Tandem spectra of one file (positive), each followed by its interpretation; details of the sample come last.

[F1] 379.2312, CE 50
72.0815, Intensität 23 <C4H10N+>
138.0525, Intensität 28 <C5H9NNaO2+>
154.0825, Intensität 19 <C3H12N3O4+>
155.1051, Intensität 23
169.0946, Intensität 27 <C6H14N2NaO2+>
248.9765, Intensität 28
251.1361, Intensität 100 <C11H20N2NaO3+>
264.9864, Intensität 20
379.2323, Intensität 81 <C17H32N4NaO4+ precursor>
Call: Ion C17H32N4NaO4+, likely [M+Na]+ of C17H32N4O4; structure open. This ion alone may not settle the call. RT 10.2 min.

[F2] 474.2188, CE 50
68.0492, Intensität 11 <C4H6N+>
70.0651, Intensität 40 <C4H8N+>
72.0807, Intensität 13 <C4H10N+>
84.0806, Intensität 26 <C5H10N+>
86.0599, Intensität 100 <C4H8NO+>
86.0962, Intensität 58 <C5H12N+>
131.1608, Intensität 8
189.0869, Intensität 71 <C7H13N2O4+>
452.3165, Intensität 9
Call: Ion C19H32N5O9+, likely [M+H]+ of C19H31N5O9; structure open. RT 10.4 min.

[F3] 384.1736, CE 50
70.0652, Intensität 27 <C4H8N+>
115.8794, Intensität 14
152.0320, Intensität 29 <C5H7NNaO3+>
156.9174, Intensität 14
170.0427, Intensität 67 <C5H9NNaO4+>
252.0716, Intensität 31 <C9H13N2NaO5+•>
255.1278, Intensität 33
330.8926, Intensität 15
340.1482, Intensität 87 <C13H23N3NaO6+ loss of C2H4O>
384.1758, Intensität 100 <C15H27N3NaO7+ precursor>
Call: Ion C15H27N3NaO7+, likely [M+Na]+ of C15H27N3O7; structure open. RT 8.9 min.

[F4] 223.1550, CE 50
69.0698, Intensität 4
83.0603, Intensität 10 <C4H7N2+>
84.0806, Intensität 7 <C5H10N+>
86.0963, Intensität 6 <C5H12N+>
93.0447, Intensität 7 <C5H5N2+>
95.0602, Intensität 40 <C5H7N2+>
110.0712, Intensität 100 <C5H8N3+>
178.1338, Intensität 48 <C10H16N3+ loss of CH3NO>
223.1560, Intensität 4 <C11H19N4O+ precursor>
Call: Ion formula C11H19N4O+; adduct and structure open. Likely class: Carboxylic acids and derivatives. RT 8.8 min.

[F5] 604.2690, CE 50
70.0652, Intensität 13 <C4H8N+>
214.2055, Intensität 7
301.7572, Intensität 6
333.1534, Intensität 16
390.1764, Intensität 8
390.8567, Intensität 6
436.1803, Intensität 11 <C17H27N5NaO7+>
533.2322, Intensität 37 <C22H34N6NaO8+ loss of C3H5NO>
604.2693, Intensität 100 <C25H39N7NaO9+ precursor>
Call: Ion C25H39N7NaO9+, likely [M+Na]+ of C25H39N7O9; structure open. RT 8.8 min.

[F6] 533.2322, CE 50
58.9882, Intensität 9
62.9124, Intensität 9
70.0652, Intensität 23 <C4H8N+>
308.1192, Intensität 11 <C9H18N5O7+>
319.1393, Intensität 18
365.1437, Intensität 21 <C14H22N4NaO6+>
462.1944, Intensität 69 <C19H29N5NaO7+ loss of C3H5NO>
474.1086, Intensität 10
533.2310, Intensität 100 <C22H34N6NaO8+ precursor>
Call: Ion C22H34N6NaO8+, likely [M+Na]+ of C22H34N6O8; structure open. Likely class: Polypeptides. RT 10.0 min.
Chance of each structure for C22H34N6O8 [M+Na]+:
  0.10 CC(NC(=O)C1CCCN1C(=O)CNC(=O)C1CC(O)CN1C(=O)C1CCCN1C(=O)CN)C(=O)O
  0.90 other

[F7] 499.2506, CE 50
70.0650, Intensität 100 <C4H8N+>
72.0807, Intensität 6 <C4H10N+>
78.0107, Intensität 6
104.8919, Intensität 6
127.0868, Intensität 27 <C6H11N2O+>
141.1024, Intensität 7 <C7H13N2O+>
155.0819, Intensität 16 <C7H11N2O2+>
174.0582, Intensität 7
217.1190, Intensität 10
220.1279, Intensität 6
241.0356, Intensität 5
277.0660, Intensität 7 <C9H13N2O8+>
Call: Ion C21H35N6O8+, likely [M+H]+ of C21H34N6O8; structure open. RT 8.8 min.

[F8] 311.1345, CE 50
60.9104, Intensität 3
68.0494, Intensität 6 <C4H6N+>
69.0448, Intensität 5 <C3H5N2+>
81.0449, Intensität 8 <C4H5N2+>
95.0603, Intensität 100 <C5H7N2+>
109.0765, Intensität 6 <C6H9N2+>
110.0711, Intensität 30 <C5H8N3+>
136.0867, Intensität 60 <C7H10N3+>
138.1023, Intensität 5 <C7H12N3+>
147.0550, Intensität 3
164.0814, Intensität 15 <C8H10N3O+>
Call: Ion formula probably C13H19N4O5+. RT 9.8 min.

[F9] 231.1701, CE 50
55.0541, Intensität 18 <C4H7+>
69.0699, Intensität 7 <C5H9+>
70.0650, Intensität 20 <C4H8N+>
71.0683, Intensität 11
72.0806, Intensität 100 <C4H10N+>
86.0963, Intensität 82 <C5H12N+>
160.0792, Intensität 3
185.1112, Intensität 8
Call: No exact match. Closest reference: Pro-ile, CCC(C)C(NC(=O)C1CCCN1)C(=O)O ([M+H]+ 229.1547), shifted by +2.0157 (+H2). 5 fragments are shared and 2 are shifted. Formula C11H22N2O3, [M+H]+. The link is tentative. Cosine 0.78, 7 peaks. RT 9.3 min.

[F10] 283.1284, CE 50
56.0494, Intensität 29 <C3H6N+>
57.0335, Intensität 6 <C3H5O+>
58.0650, Intensität 5 <C3H8N+>
74.0599, Intensität 100 <C3H8NO+>
84.0443, Intensität 4
91.0539, Intensität 6 <C7H7+>
110.0711, Intensität 17
119.0493, Intensität 9 <C8H7O+>
123.0440, Intensität 11 <C7H7O2+>
136.0755, Intensität 34 <C8H10NO+>
147.0442, Intensität 5 <C9H7O2+>
152.0324, Intensität 4
156.0766, Intensität 3
165.0544, Intensität 21 <C9H9O3+>
170.0423, Intensität 9
182.0810, Intensität 21 <C9H12NO3+>
237.1241, Intensität 3
283.1252, Intensität 6
Call: Ion formula C13H19N2O5+; adduct and structure open. RT 9.2 min.

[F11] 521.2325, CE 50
70.0650, Intensität 24 <C4H8N+>
93.0924, Intensität 21
277.1293, Intensität 35 <C13H17N4O3+>
420.1855, Intensität 82 <C17H27N5NaO6+>
459.2332, Intensität 68 <C20H32N6NaO5+ loss of CH2O3>
521.2328, Intensität 100 <C21H34N6NaO8+ precursor>
Call: Ion C21H34N6NaO8+, likely [M+Na]+ of C21H34N6O8; structure open. This ion alone may not settle the call. RT 8.8 min.

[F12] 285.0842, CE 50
57.0165, Intensität 19
70.0648, Intensität 100 <C4H8N+>
71.0681, Intensität 24
84.0807, Intensität 44 <C5H10N+>
85.0835, Intensität 25
112.0760, Intensität 20 <C6H10NO+>
133.9900, Intensität 22
166.8135, Intensität 16
233.8989, Intensität 19
Call: Ion C10H18KN2O5+, likely [M+K]+ of C10H18N2O5; structure open. Likely class: Carboxylic acids and derivatives. This ion alone may not settle the call. RT 10.1 min.

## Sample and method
Source: Escherichia coli
MS platform: Thermo Orbitrap Exploris 240
Treatment: untreated growth control
Time: 4 h
Material: culture supernatant
Strain: clinical isolate
Title: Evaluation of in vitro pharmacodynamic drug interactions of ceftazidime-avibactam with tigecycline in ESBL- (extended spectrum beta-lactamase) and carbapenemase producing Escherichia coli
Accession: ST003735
